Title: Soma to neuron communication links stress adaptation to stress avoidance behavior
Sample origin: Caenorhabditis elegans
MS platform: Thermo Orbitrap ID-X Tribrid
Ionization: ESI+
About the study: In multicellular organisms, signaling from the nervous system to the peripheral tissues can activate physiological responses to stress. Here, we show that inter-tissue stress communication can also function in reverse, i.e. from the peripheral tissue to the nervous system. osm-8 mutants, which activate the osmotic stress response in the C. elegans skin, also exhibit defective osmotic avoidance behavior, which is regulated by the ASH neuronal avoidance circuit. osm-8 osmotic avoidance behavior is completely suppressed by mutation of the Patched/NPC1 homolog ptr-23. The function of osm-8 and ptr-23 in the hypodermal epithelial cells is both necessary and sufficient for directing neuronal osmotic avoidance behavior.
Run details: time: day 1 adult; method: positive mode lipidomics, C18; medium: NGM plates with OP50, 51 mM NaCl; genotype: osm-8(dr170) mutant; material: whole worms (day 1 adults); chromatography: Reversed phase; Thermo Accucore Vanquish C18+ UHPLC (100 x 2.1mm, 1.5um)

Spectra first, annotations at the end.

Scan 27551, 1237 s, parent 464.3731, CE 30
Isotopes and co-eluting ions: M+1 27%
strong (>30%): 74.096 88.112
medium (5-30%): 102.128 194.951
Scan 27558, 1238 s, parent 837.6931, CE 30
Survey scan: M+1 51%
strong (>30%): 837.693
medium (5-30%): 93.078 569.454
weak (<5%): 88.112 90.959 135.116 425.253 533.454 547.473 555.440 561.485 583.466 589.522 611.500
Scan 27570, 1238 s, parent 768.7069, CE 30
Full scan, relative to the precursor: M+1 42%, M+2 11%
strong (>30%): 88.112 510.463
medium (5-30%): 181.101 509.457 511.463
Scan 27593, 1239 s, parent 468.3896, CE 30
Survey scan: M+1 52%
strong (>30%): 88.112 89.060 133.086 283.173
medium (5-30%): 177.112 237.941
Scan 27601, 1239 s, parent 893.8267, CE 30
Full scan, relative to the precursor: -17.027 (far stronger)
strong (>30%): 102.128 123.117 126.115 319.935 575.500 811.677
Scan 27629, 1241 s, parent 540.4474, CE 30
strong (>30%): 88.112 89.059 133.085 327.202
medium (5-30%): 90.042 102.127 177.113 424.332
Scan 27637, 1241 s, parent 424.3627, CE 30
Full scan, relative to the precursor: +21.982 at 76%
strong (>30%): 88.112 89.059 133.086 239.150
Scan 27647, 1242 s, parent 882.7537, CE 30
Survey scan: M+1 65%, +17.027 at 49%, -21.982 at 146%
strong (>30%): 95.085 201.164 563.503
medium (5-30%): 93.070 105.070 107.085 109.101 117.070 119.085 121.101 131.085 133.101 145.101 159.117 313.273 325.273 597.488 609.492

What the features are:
27551 (464.3731): The ion is C28H50NO4+. Confidence 0.98.
Peak assignments: 102.128 C6H16N+; 88.112 C5H14N+; 74.096 C4H12N+
27558 (837.6931): Ion C52H94NaO6+, likely [M+Na]+ of C52H94O6; structure open.
Peak assignments: 837.693 C52H94NaO6+ precursor; 611.500 C38H68NaO4+; 555.440 C36H59O4+; 547.473 C35H63O4+; 533.454 C32H62NaO4+; 135.116 C10H15+
27570 (768.7069): The ion is C47H94NO6+.
Peak assignments: 509.457 C32H61O4+; 181.101 C14H13+
27593 (468.3896): The ion is C24H54NO7+. Likely class: Organooxygen compounds. Confidence 0.93.
27601 (893.8267): The ion is C55H109N2O6+. Another ion of the same compound would help confirm this. Confidence 0.93.
Peak assignments: 123.117 C9H15+; 102.128 C6H16N+
27629 (540.4474): The ion is C28H62NO8+. Confidence 0.98.
27637 (424.3627): The ion is C22H50NO6+.
27647 (882.7537): Best ion formula, uncertain: C56H100NO6+.
Peak assignments: 597.488 C39H65O4+; 563.503 C36H67O4+; 325.273 C20H37O3+; 313.273 C19H37O3+; 201.164 C15H21+; 159.117 C12H15+; 145.101 C11H13+; 133.101 C10H13+; 131.085 C10H11+; 121.101 C9H13+; 119.085 C9H11+; 117.070 C9H9+; 109.101 C8H13+; 107.085 C8H11+; 105.070 C8H9+; 95.085 C7H11+; 93.070 C7H9+
